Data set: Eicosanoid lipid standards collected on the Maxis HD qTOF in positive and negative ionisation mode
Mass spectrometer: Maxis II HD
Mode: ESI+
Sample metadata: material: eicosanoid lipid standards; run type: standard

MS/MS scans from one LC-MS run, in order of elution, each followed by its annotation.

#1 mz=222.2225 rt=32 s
79.0545 16 C6H7+
80.0598 7
81.0699 15 C6H9+
91.0559 51 C7H7+
92.0575 7
93.0654 21
95.0487 6
105.0442 8
105.0708 9 C8H9+
106.0773 8
107.0868 83 C8H11+
108.0909 6
109.0651 9
109.1040 6
119.0410 8
119.0595 9
119.0800 8
121.1034 62 C9H13+
123.1177 29 C9H15+
135.1214 16
147.1225 9
149.1350 100 C11H17+
150.1357 21
163.1352 5
205.1739 10
205.1937 20
206.2029 7
222.2260 44
Annotation: Composition C15H28N+; not identified further.

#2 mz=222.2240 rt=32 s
79.0557 26 C6H7+
80.0623 8
81.0717 25 C6H9+
91.0537 5 C7H7+
93.0740 6
95.0880 12
98.9787 6
105.0332 10
105.0707 28 C8H9+
107.0889 42
119.0878 11 C9H11+
121.1032 24 C9H13+
122.1036 8
135.1181 12 C10H15+
138.0391 4
149.1340 100 C11H17+
150.1363 13
164.1538 6
176.9835 4
193.9641 5
205.2032 37
Annotation: Composition C15H28N+; not identified further.

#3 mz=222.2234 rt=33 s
79.0552 10 C6H7+
83.0840 9
91.0535 42 C7H7+
93.0700 41 C7H9+
95.0526 22
95.0835 7
105.0483 39
105.0700 14 C8H9+
107.0860 59 C8H11+
108.9120 10
109.0979 3
119.0602 20
120.0899 7
121.1007 15 C9H13+
123.1172 8 C9H15+
133.1046 7
135.1153 19
147.1194 6
149.1328 100 C11H17+
158.9717 5
163.1490 8 C12H19+
164.0637 8
205.1946 51 C15H25+
222.2207 5 C15H28N+ precursor
Annotation: Composition C15H28N+; not identified further.

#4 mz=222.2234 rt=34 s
77.0394 4
80.0574 3
81.0749 8
84.9492 4
91.0558 24 C7H7+
93.0699 16 C7H9+
105.0482 12
105.0732 5
107.0535 5
107.0868 19 C8H11+
109.0689 4
109.1033 11 C8H13+
119.0610 4
121.0976 5
133.0732 5
135.1192 12 C10H15+
149.1340 100 C11H17+
150.1360 11
205.1967 18 C15H25+
Annotation: Composition C15H28N+; not identified further.

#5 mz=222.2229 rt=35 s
79.0556 30 C6H7+
81.0692 12 C6H9+
83.0852 11 C6H11+
91.0546 15 C7H7+
92.0601 8
93.0712 64 C7H9+
95.0500 15
95.0921 11
105.0468 27
105.0683 28
107.0875 83 C8H11+
109.0681 14
118.9451 7
119.0922 10
120.0655 15
123.1173 12 C9H15+
133.1011 7
135.0455 8
135.1183 8 C10H15+
149.1351 100 C11H17+
150.1113 13
150.1381 7
205.1997 14
Annotation: Composition C15H28N+; not identified further.

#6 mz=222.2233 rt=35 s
77.0413 10
79.0570 9
81.0667 9
91.0546 31 C7H7+
92.0640 8
95.0861 14 C7H11+
97.0583 8
104.9976 5
105.0468 27
105.0722 15 C8H9+
105.1420 5
107.0881 51
109.0662 20
120.0957 6
121.1017 16 C9H13+
122.1050 12
123.0825 10
123.1140 9
134.1533 7
135.1184 23 C10H15+
136.1246 9
139.9636 7
149.1350 100 C11H17+
150.1260 11
163.1474 7
205.1960 17 C15H25+
206.2027 6
222.2243 8 C15H28N+ precursor
Annotation: Composition C15H28N+; not identified further.

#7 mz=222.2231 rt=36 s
83.0897 16
90.0449 8
91.0544 30 C7H7+
93.0712 40 C7H9+
93.1217 3
94.0784 10
105.0432 42
105.0741 19
105.0974 4
107.0865 39 C8H11+
109.1027 13 C8H13+
110.0725 8
119.0927 29
120.0946 9
121.1009 14 C9H13+
123.1154 3
133.0740 12
135.1194 22 C10H15+
149.1346 100 C11H17+
150.1386 14
163.1517 7
173.0885 11
205.2010 47
Annotation: Composition C15H28N+; not identified further.

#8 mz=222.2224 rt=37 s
79.0558 10 C6H7+
80.0583 3
91.0572 15
93.0698 8 C7H9+
94.0740 3
95.0495 4
105.0429 10
105.0778 6
107.0857 35 C8H11+
108.0914 4
109.0991 10
111.9710 5
119.0598 3
121.1033 12 C9H13+
123.1172 5 C9H15+
135.1183 4 C10H15+
149.1342 100 C11H17+
150.1368 6
178.0716 4
182.9062 3
205.1957 16 C15H25+
Annotation: Composition C15H28N+; not identified further.

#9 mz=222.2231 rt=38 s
77.0386 7 C6H5+
79.0544 9 C6H7+
91.0513 20
93.0779 6
95.0878 11 C7H11+
105.0442 8
105.0704 19 C8H9+
107.0860 39 C8H11+
109.1012 20 C8H13+
119.0675 9
121.1021 6 C9H13+
135.0488 7
135.1191 10 C10H15+
149.1347 100 C11H17+
149.1967 5
163.1534 7
196.9787 3
205.1959 30 C15H25+
206.1947 5
Annotation: Composition C15H28N+; not identified further.

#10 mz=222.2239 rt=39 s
79.0555 25 C6H7+
81.0731 6
91.0541 20 C7H7+
92.0552 10
93.0717 50 C7H9+
95.0216 6
96.0855 5
105.0456 27
105.0717 22 C8H9+
107.0506 7
107.0867 64 C8H11+
108.0875 5
121.1015 16 C9H13+
135.1189 11 C10H15+
149.1349 100 C11H17+
150.1315 3
205.1989 42
206.2076 6
222.2252 7 C15H28N+ precursor
Annotation: Composition C15H28N+; not identified further.

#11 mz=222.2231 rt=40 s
77.0269 10
77.0367 10
79.0564 23 C6H7+
81.0694 8 C6H9+
91.0543 36 C7H7+
93.0724 39
95.0478 4
105.0449 26
105.0721 23 C8H9+
107.0871 87 C8H11+
108.0908 12
109.1060 17
119.0355 7
121.1007 6 C9H13+
123.1170 20 C9H15+
135.1200 14
141.9632 8
148.9893 4
149.1351 100 C11H17+
150.1395 13
195.0363 7
205.1960 12 C15H25+
206.1966 8
222.2264 9
Annotation: Composition C15H28N+; not identified further.

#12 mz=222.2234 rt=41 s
77.0414 12
79.0537 6 C6H7+
81.0705 32 C6H9+
82.0751 6
83.0791 6
91.0571 18
93.0674 29
95.0287 8
97.9691 4
105.0469 15
105.0694 27 C8H9+
106.0499 6
107.0878 13 C8H11+
109.1028 7 C8H13+
121.1033 12 C9H13+
123.1191 5 C9H15+
135.1184 19 C10H15+
149.1342 100 C11H17+
150.1404 18
163.1508 15 C12H19+
205.1750 17
205.1943 24 C15H25+
Annotation: Composition C15H28N+; not identified further.
